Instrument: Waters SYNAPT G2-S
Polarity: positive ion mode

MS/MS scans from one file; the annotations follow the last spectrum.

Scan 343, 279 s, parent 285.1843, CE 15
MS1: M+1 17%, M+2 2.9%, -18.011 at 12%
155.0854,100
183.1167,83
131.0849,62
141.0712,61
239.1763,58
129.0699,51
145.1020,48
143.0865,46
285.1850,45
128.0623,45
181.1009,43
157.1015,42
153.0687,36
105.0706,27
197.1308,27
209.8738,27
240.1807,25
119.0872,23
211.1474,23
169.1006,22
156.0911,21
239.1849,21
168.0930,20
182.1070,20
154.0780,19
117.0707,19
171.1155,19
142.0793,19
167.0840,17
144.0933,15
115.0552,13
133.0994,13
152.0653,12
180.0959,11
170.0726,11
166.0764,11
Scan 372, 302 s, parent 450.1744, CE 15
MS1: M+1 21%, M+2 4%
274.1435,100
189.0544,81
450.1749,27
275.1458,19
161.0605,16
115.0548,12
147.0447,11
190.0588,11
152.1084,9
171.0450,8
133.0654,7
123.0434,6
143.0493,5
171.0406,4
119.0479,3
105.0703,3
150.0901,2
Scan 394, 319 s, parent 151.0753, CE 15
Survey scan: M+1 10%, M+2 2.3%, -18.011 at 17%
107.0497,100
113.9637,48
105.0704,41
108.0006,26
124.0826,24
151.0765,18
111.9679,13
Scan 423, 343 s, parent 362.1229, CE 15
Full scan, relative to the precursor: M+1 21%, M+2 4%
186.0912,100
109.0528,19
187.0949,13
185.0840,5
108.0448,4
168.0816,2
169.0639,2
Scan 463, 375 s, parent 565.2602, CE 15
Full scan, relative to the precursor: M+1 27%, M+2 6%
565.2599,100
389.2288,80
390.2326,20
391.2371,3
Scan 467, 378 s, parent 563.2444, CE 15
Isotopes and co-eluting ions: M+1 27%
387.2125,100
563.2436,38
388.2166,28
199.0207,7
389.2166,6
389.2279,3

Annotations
343 (285.1843): Composition C19H25O2+; not identified further.
Fragment ions: m/z 285.1850 C19H25O2+ (precursor) | m/z 211.1474 C16H19+ loss of C3H6O2 | m/z 183.1167 C14H15+ | m/z 181.1009 C14H13+ | m/z 171.1155 C13H15+ | m/z 169.1006 C13H13+ | m/z 157.1015 C12H13+ | m/z 155.0854 C12H11+ | m/z 153.0687 C12H9+ | m/z 145.1020 C11H13+ | m/z 143.0865 C11H11+ | m/z 141.0712 C11H9+ | m/z 131.0849 C10H11+ | m/z 129.0699 C10H9+ | m/z 117.0707 C9H9+ | m/z 115.0552 C9H7+ | m/z 105.0706 C8H9+
372 (450.1744): Likely formula C22H27NO9 ([M+H]+, ion C22H28NO9+). Class: Organooxygen compounds.
Candidates for C22H27NO9 [M+H]+, with the chance of each: O=C(O)C1OC(Oc2cc(C=CC=CC(=O)N3CCCCC3)ccc2O)C(O)C(O)C1O (0.17) | O=C(O)C1OC(Oc2ccc(C=CC=CC(=O)N3CCCCC3)cc2O)C(O)C(O)C1O (in silico) (0.06) | other (0.77)
Fragment ions: m/z 450.1749 C22H28NO9+ (precursor) | m/z 274.1435 C16H20NO3+ | m/z 189.0544 C11H9O3+ | m/z 171.0450 C11H7O2+ | m/z 161.0605 C10H9O2+ | m/z 152.1084 C9H14NO+ | m/z 147.0447 C9H7O2+ | m/z 143.0493 C10H7O+ | m/z 133.0654 C9H9O+ | m/z 123.0434 C7H7O2+ | m/z 115.0548 C9H7+
394 (151.0753): Composition C9H11O2+; not identified further.
Candidates for C9H10O2 [M+H]+, with the chance of each: 3-methyl-3,4-dihydro-1,2-benzodioxine, CC1Cc2ccccc2OO1 (0.11) | 4-Hydroxyphenylacetone, CC(=O)Cc1ccc(O)cc1 (0.05) | 4-(1-hydroxyprop-1-en-2-yl)phenol, CC(=CO)c1ccc(O)cc1 (0.04) | 2-(2-hydroxyprop-2-enyl)phenol, C=C(O)Cc1ccccc1O (0.03) | other (0.77)
Fragment ions: m/z 151.0765 C9H11O2+ (precursor) | m/z 107.0497 C7H7O+ loss of C2H4O | m/z 105.0704 C8H9+ loss of CH2O2
423 (362.1229): Likely formula C18H19NO7 ([M+H]+, ion C18H20NO7+).
Candidates for C18H19NO7 [M+H]+, with the chance of each: O=C(O)C1OC(Oc2ccc(Nc3ccccc3)cc2)C(O)C(O)C1O (in silico) (0.19) | other (0.81)
Fragment ions: m/z 186.0912 C12H12NO+
463 (565.2602): Likely formula C27H42O11 ([M+Na]+, ion C27H42NaO11+). Class: Steroids and steroid derivatives.
Candidates for C27H42O11 [M+Na]+, with the chance of each: Cortolone-3-glucuronide, CC12CC(OC3OC(C(=O)O)C(O)C(O)C3O)CCC1CCC1C2C(=O)CC2(C)C1CCC2(O)C(O)CO (0.21) | CC12CCC(O)CC1CCC1C2C(O)CC2(C)C1CCC2(O)C(=O)COC1OC(C(=O)O)C(O)C(O)C1O (0.11) | CC12CCC(OC3OC(C(=O)O)C(O)C(O)C3O)CC1CCC1C2C(O)CC2(C)C1CCC2(O)C(=O)CO (0.08) | CC12CC(=O)C(OC3OC(C(=O)O)C(O)C(O)C3O)CC1CCC1C2C(O)CC2(C)C1CCC2(O)CCO (0.05) | other (0.55)
Fragment ions: m/z 565.2599 C27H42NaO11+ (precursor) | m/z 389.2288 C21H34NaO5+
467 (563.2444): Likely formula C27H40O11 ([M+Na]+, ion C27H40NaO11+).
Candidates for C27H40O11 [M+Na]+, with the chance of each: Tetrahydroaldosterone-3-glucuronide, CC12CCC(OC3OC(C(=O)O)C(O)C(O)C3O)CC1CCC1C2C2CC3(C(O)O2)C(C(=O)CO)CCC13 (0.16) | CC12CCC(O)CC1CCC1C2C(=O)CC2(C)C1CCC2(O)C(=O)COC1OC(C(=O)O)C(O)C(O)C1O (0.12) | other (0.72)
Fragment ions: m/z 563.2436 C27H40NaO11+ (precursor) | m/z 387.2125 C21H32NaO5+ | m/z 199.0207 C6H8NaO6+
